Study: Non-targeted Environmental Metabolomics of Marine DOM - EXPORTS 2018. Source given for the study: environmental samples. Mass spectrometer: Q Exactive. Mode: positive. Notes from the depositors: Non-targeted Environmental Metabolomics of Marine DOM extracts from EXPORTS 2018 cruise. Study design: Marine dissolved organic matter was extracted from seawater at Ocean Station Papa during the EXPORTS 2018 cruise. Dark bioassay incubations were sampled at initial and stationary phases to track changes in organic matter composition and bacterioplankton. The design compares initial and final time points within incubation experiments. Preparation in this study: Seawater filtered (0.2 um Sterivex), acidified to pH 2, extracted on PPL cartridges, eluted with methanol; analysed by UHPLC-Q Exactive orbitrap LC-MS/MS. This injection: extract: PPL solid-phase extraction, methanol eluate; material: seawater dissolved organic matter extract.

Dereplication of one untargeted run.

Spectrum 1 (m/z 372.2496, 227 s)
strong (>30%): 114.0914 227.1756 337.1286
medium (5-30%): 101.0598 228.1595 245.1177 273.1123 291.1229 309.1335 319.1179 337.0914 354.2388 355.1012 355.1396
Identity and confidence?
C18H34N3O5+; most likely C18H33N3O5 as [M+H]+. No structure assigned.
Fragment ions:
354.2388 C18H32N3O4+
228.1595 C12H22NO3+
227.1756 C12H23N2O2+
114.0914 C6H12NO+
101.0598 C5H9O2+

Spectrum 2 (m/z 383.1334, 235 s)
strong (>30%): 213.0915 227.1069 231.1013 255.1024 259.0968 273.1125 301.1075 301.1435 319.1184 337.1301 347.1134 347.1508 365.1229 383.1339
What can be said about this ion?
The ion is C18H23O9+.
Fragment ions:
383.1339 C18H23O9+ (precursor)
365.1229 C18H21O8+
347.1134 C18H19O7+
319.1184 C17H19O6+
301.1075 C17H17O5+
273.1125 C16H17O4+
259.0968 C15H15O4+
255.1024 C16H15O3+
231.1013 C14H15O3+
227.1069 C15H15O2+
213.0915 C14H13O2+

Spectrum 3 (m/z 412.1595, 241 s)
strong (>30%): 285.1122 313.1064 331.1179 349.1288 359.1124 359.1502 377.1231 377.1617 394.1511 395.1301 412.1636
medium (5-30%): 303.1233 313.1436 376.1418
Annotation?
The ion is C19H26NO9+.
Fragment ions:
412.1636 C19H26NO9+ (precursor)
394.1511 C19H24NO8+
377.1231 C19H21O8+
359.1124 C19H19O7+
349.1288 C18H21O7+
331.1179 C18H19O6+
313.1064 C18H17O5+
303.1233 C17H19O5+
285.1122 C17H17O4+

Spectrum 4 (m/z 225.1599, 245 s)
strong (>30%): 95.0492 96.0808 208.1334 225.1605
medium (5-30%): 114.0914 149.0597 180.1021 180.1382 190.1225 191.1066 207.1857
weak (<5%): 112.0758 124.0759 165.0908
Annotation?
The ion is C12H21N2O2+.
Fragment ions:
225.1605 C12H21N2O2+ (precursor)
208.1334 C12H18NO2+
190.1225 C12H16NO+
180.1382 C11H18NO+
180.1021 C10H14NO2+
165.0908 C10H13O2+
114.0914 C6H12NO+
112.0758 C6H10NO+
96.0808 C6H10N+
95.0492 C6H7O+

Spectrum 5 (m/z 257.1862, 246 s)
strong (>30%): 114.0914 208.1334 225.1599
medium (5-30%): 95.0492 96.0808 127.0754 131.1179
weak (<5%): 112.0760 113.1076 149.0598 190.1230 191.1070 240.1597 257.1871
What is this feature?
The ion is C13H25N2O3+.
Fragment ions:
257.1871 C13H25N2O3+ (precursor)
240.1597 C13H22NO3+
225.1599 C12H21N2O2+
208.1334 C12H18NO2+
131.1179 C6H15N2O+
127.0754 C7H11O2+
114.0914 C6H12NO+
96.0808 C6H10N+
95.0492 C6H7O+

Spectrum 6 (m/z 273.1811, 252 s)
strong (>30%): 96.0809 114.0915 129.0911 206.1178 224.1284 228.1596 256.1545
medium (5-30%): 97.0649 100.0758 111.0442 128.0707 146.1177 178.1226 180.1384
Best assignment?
C13H25N2O4+; most likely C13H24N2O4 as [M+H]+. No structure assigned. Class: Fatty Acyls.
Chance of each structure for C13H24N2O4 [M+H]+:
COC(=O)CCCCCNC(=O)CCCCC(N)=O (in silico) 0.19
not listed 0.81
Fragment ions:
256.1545 C13H22NO4+
228.1596 C12H22NO3+
224.1284 C12H18NO3+
206.1178 C12H16NO2+
180.1384 C11H18NO+
178.1226 C11H16NO+
146.1177 C7H16NO2+
129.0911 C7H13O2+
128.0707 C6H10NO2+
114.0915 C6H12NO+
111.0442 C6H7O2+
100.0758 C5H10NO+
97.0649 C6H9O+
96.0809 C6H10N+

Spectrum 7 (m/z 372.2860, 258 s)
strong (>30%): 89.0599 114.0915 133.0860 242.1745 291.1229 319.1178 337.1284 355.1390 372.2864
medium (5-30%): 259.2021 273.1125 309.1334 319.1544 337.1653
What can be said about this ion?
C19H38N3O4+; most likely C19H37N3O4 as [M+H]+. No structure assigned.
Chance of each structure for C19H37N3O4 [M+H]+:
COC(=O)CCCCCNC(=O)CCCCCNC(=O)CCCCCN (in silico) 0.16
not listed 0.84
Fragment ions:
372.2864 C19H38N3O4+ (precursor)
259.2021 C13H27N2O3+
242.1745 C13H24NO3+
114.0915 C6H12NO+

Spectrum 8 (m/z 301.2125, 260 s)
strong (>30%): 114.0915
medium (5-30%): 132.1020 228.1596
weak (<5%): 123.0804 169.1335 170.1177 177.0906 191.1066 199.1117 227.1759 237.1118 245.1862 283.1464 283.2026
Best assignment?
C15H29N2O4+; most likely C15H28N2O4 as [M+H]+. No structure assigned. Class: Fatty Acyls.
Chance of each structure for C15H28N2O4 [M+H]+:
CCC(=O)NCCCCCC(=O)NCCCCCC(=O)O (in silico) 0.22
not listed 0.78
Fragment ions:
283.2026 C15H27N2O3+
228.1596 C12H22NO3+
170.1177 C9H16NO2+
132.1020 C6H14NO2+
114.0915 C6H12NO+

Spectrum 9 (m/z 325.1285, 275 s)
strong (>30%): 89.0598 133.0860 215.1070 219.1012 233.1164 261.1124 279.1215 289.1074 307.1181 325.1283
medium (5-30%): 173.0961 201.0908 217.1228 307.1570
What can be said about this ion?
The ion is C16H21O7+.
Fragment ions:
325.1283 C16H21O7+ (precursor)
307.1181 C16H19O6+
289.1074 C16H17O5+
261.1124 C15H17O4+
219.1012 C13H15O3+
217.1228 C14H17O2+
215.1070 C14H15O2+
201.0908 C13H13O2+
173.0961 C12H13O+
133.0860 C6H13O3+
89.0598 C4H9O2+

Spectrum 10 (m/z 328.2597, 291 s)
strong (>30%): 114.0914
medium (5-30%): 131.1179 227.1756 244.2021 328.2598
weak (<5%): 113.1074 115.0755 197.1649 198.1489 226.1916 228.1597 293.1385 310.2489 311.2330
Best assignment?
C17H34N3O3+; most likely C17H33N3O3 as [M+H]+. No structure assigned. Class: Fatty Acyls.
Fragment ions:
328.2598 C17H34N3O3+ (precursor)
244.2021 C12H26N3O2+
228.1597 C12H22NO3+
227.1756 C12H23N2O2+
131.1179 C6H15N2O+
114.0914 C6H12NO+

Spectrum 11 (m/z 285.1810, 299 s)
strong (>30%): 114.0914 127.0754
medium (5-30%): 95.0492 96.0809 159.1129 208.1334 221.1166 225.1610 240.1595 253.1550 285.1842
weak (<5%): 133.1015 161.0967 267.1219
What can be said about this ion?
Ion formula probably C14H25N2O4+.
Fragment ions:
285.1842 C14H25N2O4+ (precursor)
253.1550 C13H21N2O3+
240.1595 C13H22NO3+
221.1166 C13H17O3+
208.1334 C12H18NO2+
161.0967 C11H13O+
159.1129 C7H15N2O2+
133.1015 C10H13+
127.0754 C7H11O2+
114.0914 C6H12NO+
96.0809 C6H10N+
95.0492 C6H7O+

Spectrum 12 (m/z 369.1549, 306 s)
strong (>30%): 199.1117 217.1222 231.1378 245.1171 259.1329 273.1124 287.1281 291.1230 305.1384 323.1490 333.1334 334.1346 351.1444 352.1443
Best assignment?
The ion is C18H25O8+.
Fragment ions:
351.1444 C18H23O7+
333.1334 C18H21O6+
323.1490 C17H23O6+
305.1384 C17H21O5+
291.1230 C16H19O5+
287.1281 C17H19O4+
273.1124 C16H17O4+
259.1329 C16H19O3+
245.1171 C15H17O3+
231.1378 C15H19O2+
217.1222 C14H17O2+
199.1117 C14H15O+
